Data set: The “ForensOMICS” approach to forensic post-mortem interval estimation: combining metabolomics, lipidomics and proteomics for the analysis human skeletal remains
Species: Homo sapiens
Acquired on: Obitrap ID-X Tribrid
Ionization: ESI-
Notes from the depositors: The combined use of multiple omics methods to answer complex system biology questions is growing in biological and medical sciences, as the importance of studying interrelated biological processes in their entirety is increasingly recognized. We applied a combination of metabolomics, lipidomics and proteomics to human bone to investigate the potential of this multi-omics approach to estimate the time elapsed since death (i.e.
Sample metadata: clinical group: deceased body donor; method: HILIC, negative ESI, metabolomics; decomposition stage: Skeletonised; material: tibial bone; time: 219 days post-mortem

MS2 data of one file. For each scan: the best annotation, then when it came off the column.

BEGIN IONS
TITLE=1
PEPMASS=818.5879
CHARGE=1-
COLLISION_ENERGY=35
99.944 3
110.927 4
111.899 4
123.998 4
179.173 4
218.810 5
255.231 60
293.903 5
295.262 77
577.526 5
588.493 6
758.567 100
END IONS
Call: [M+HCOO]- of PC 16:0_19:1, C43H84NO8P (rule-based lipid annotation). tR 8.0 min.
Peak assignments: 758.567: C42H81NO8P- (loss of C2H4O2); 588.493: C37H66NO4-; 577.526: C34H74O4P-; 295.262: C19H35O2-; 255.231: C16H31O2-

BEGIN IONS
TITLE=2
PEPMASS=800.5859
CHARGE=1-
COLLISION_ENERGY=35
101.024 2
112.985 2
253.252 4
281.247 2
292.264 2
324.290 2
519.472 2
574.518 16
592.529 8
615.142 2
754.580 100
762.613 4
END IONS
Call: Composition C44H82NO11-; not identified further. (p = 0.98). tR 7.3 min.
Peak assignments: 754.580: C43H80NO9- (loss of CH2O2); 592.529: C37H70NO4-; 574.518: C37H68NO3-; 253.252: C17H33O-

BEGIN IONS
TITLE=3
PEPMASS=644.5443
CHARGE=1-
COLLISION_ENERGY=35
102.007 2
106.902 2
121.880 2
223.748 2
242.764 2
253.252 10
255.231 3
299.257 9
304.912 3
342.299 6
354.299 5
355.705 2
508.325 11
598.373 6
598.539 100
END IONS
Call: Composition C37H74NO7-; not identified further. Likely class: Sphingolipids. (p = 0.99). tR 7.8 min.
Peak assignments: 598.539: C36H72NO5- (loss of CH2O2); 354.299: C21H40NO3-; 342.299: C20H40NO3-; 299.257: C18H35O3-; 253.252: C17H33O-

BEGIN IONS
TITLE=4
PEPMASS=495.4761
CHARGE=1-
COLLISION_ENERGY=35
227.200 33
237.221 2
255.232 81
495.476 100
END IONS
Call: Likely formula C32H64O3 ([M-H]-, ion C32H63O3-). (p = 0.92). tR 7.3 min.
Structure candidates for C32H64O3 [M-H]-, most likely first: 12-hydroxyoctadecyl tetradecanoate, CCCCCCCCCCCCCC(=O)OCCCCCCCCCCCC(O)CCCCCC 0.06; 7-hydroxyoctadecyl tetradecanoate, CCCCCCCCCCCCCC(=O)OCCCCCCC(O)CCCCCCCCCCC 0.04; other 0.90
Peak assignments: 495.476: C32H63O3- (precursor); 255.232: C16H31O2-; 227.200: C14H27O2-

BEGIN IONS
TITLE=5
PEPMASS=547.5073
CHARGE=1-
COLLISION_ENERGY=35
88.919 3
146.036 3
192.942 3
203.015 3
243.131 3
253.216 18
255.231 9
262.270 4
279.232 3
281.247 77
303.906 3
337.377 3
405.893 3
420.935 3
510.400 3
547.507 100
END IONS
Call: Likely formula C36H68O3 ([M-H]-, ion C36H67O3-). (p = 0.96). tR 7.6 min.
Peak assignments: 547.507: C36H67O3- (precursor); 281.247: C18H33O2-; 255.231: C16H31O2-; 253.216: C16H29O2-

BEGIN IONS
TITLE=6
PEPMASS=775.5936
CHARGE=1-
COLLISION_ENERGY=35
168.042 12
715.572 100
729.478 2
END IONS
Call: Lipid SM 36:1;O2 (C41H83N2O6P, [M+HCOO]-); chains and positions are not fixed. (p = 0.98). tR 7.5 min.
Peak assignments: 715.572: C40H80N2O6P- (loss of C2H4O2); 168.042: C4H11NO4P-

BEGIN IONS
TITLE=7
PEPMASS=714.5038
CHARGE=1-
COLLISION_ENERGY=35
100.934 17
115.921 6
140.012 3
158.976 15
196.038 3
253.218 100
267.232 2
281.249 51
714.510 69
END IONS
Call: phosphatidylethanolamine; PE 16:1_18:1; C39H74NO8P; [M-H]-. tR 6.8 min.
Peak assignments: 714.510: C39H73NO8P- (precursor); 281.249: C18H33O2-; 253.218: C16H29O2-

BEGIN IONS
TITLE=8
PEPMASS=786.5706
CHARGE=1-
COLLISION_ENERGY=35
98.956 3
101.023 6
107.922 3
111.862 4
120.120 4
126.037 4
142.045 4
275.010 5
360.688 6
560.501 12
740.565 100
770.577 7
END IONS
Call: Composition C43H80NO11-; not identified further. Likely class: Sphingolipids. (p = 1.00). tR 6.7 min.
Peak assignments: 740.565: C42H78NO9- (loss of CH2O2); 560.501: C36H66NO3-; 101.023: C4H5O3-

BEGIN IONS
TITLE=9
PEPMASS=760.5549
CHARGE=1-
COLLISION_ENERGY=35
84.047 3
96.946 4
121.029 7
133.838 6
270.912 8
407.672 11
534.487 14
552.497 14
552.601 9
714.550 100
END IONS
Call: Composition C41H78NO11-; not identified further. (p = 0.98). tR 6.6 min.
Peak assignments: 714.550: C40H76NO9- (loss of CH2O2); 552.497: C34H66NO4-; 534.487: C34H64NO3-; 121.029: C7H5O2-

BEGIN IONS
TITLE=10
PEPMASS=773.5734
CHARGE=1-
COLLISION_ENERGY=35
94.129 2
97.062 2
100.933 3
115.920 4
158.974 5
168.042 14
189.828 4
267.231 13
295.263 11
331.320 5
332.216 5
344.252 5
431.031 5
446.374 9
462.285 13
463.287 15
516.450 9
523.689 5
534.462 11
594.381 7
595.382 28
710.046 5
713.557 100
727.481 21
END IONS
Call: Lipid SM 36:2;O2 (C41H81N2O6P, [M+HCOO]-); chains and positions are not fixed. (p = 0.92). tR 6.6 min.
Peak assignments: 713.557: C40H78N2O6P- (loss of C2H4O2); 534.462: C30H65NO4P-; 516.450: C30H63NO3P-; 446.374: C25H53NO3P-; 331.320: C20H43O3-; 295.263: C19H35O2-; 267.231: C17H31O2-; 168.042: C4H11NO4P-

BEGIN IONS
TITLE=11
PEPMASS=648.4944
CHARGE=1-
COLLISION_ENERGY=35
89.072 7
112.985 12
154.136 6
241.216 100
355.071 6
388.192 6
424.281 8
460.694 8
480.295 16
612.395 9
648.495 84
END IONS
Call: Composition C35H71NO7P-; not identified further. Likely class: Glycerophospholipids. (p = 0.99). tR 7.0 min.
Peak assignments: 648.495: C35H71NO7P- (precursor); 424.281: C20H43NO6P-; 241.216: C15H29O2-

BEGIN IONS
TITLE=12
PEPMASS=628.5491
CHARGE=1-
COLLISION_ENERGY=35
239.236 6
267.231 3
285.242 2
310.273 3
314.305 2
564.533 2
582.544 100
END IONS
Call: Composition C37H74NO6-; not identified further. Likely class: Sphingolipids. (p = 1.00). tR 7.9 min.
Peak assignments: 582.544: C36H72NO4- (loss of CH2O2); 239.236: C16H31O-

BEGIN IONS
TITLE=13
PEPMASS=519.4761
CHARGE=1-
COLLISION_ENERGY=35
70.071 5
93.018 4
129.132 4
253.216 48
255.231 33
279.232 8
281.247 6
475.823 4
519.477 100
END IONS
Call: Likely formula C34H64O3 ([M-H]-, ion C34H63O3-). (p = 0.96). tR 6.6 min.
Structure candidates for C34H64O3 [M-H]-, most likely first: [(Z,12R)-12-hydroxyoctadec-9-enyl] (Z)-hexadec-9-enoate, CCCCCCC=CCCCCCCCC(=O)OCCCCCCCCC=CCC(O)CCCCCC 0.20; [(Z)-hexadec-9-enoyl] octadecanoate, CCCCCCC=CCCCCCCCC(=O)OC(=O)CCCCCCCCCCCCCCCCC 0.12; 16-hydroxyhexadecyl (9Z,12Z)-octadeca-9,12-dienoate, CCCCCC=CCC=CCCCCCCCC(=O)OCCCCCCCCCCCCCCCCO 0.06; other 0.62
Peak assignments: 519.477: C34H63O3- (precursor); 281.247: C18H33O2-; 279.232: C18H31O2-; 255.231: C16H31O2-; 253.216: C16H29O2-

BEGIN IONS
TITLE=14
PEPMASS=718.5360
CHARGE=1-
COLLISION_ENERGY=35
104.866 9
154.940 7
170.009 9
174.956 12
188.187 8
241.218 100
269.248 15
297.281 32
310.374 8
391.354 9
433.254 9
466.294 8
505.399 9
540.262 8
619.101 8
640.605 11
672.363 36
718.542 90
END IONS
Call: Likely formula C39H78NO8P ([M-H]-, ion C39H77NO8P-). Likely class: Glycerophospholipids. (p = 0.92). tR 8.1 min.
Peak assignments: 718.542: C39H77NO8P- (precursor); 505.399: C28H58O5P-; 466.294: C22H45NO7P-; 391.354: C26H47O2-; 297.281: C19H37O2-; 269.248: C17H33O2-; 241.218: C15H29O2-; 170.009: C6H4NO5-

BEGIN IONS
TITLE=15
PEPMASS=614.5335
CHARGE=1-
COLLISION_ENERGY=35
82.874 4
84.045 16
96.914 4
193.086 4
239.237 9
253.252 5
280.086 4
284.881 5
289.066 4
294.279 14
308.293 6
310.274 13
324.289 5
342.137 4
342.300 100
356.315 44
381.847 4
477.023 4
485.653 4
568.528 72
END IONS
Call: Composition C36H72NO6-; not identified further. Likely class: Sphingolipids. (p = 1.00). tR 7.3 min.
Peak assignments: 568.528: C35H70NO4- (loss of CH2O2); 356.315: C21H42NO3-; 342.300: C20H40NO3-; 324.289: C20H38NO2-; 310.274: C19H36NO2-; 308.293: C20H38NO-; 294.279: C19H36NO-; 253.252: C17H33O-; 239.237: C16H31O-; 193.086: C11H13O3-; 84.045: C4H6NO-

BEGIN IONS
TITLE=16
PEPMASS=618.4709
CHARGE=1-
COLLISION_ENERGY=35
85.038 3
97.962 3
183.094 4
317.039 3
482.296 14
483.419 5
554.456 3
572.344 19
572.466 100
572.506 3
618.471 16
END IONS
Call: Composition C37H64NO6-; not identified further. (p = 0.96). tR 7.0 min.
Peak assignments: 618.471: C37H64NO6- (precursor); 572.466: C36H62NO4- (loss of CH2O2); 483.419: C33H55O2- (loss of C4H9NO4)

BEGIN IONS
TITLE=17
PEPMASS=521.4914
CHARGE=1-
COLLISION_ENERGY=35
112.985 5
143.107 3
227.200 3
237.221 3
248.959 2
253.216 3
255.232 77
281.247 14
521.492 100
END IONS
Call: Likely formula C34H66O3 ([M-H]-, ion C34H65O3-). Likely class: Fatty Acyls. (p = 0.98). tR 7.5 min.
Structure candidates for C34H66O3 [M-H]-, most likely first: [(Z,12R)-12-hydroxyoctadec-9-enyl] hexadecanoate, CCCCCCCCCCCCCCCC(=O)OCCCCCCCCC=CCC(O)CCCCCC 0.20; 16-hydroxyhexadecyl (Z)-octadec-9-enoate, CCCCCCCCC=CCCCCCCCC(=O)OCCCCCCCCCCCCCCCCO 0.10; 18-hydroxyoctadecyl (Z)-hexadec-9-enoate, CCCCCCC=CCCCCCCCC(=O)OCCCCCCCCCCCCCCCCCCO 0.08; hexadecyl (Z,12R)-12-hydroxyoctadec-9-enoate, CCCCCCCCCCCCCCCCOC(=O)CCCCCCCC=CCC(O)CCCCCC 0.06; other 0.56
Peak assignments: 521.492: C34H65O3- (precursor); 281.247: C18H33O2-; 255.232: C16H31O2-; 253.216: C16H29O2-; 237.221: C16H29O-; 143.107: C8H15O2-

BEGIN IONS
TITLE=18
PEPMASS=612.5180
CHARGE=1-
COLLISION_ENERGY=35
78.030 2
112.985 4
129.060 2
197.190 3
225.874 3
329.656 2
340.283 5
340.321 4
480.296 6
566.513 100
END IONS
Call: Composition C36H70NO6-; not identified further. (p = 0.99). tR 7.0 min.
Peak assignments: 566.513: C35H68NO4- (loss of CH2O2); 340.283: C20H38NO3-

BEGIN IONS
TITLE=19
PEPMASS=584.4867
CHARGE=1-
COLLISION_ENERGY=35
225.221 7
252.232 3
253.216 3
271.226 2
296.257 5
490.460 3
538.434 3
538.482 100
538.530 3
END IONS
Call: Composition C34H66NO6-; not identified further. (p = 0.99). tR 6.8 min.
Peak assignments: 538.482: C33H64NO4- (loss of CH2O2); 296.257: C18H34NO2-; 225.221: C15H29O-
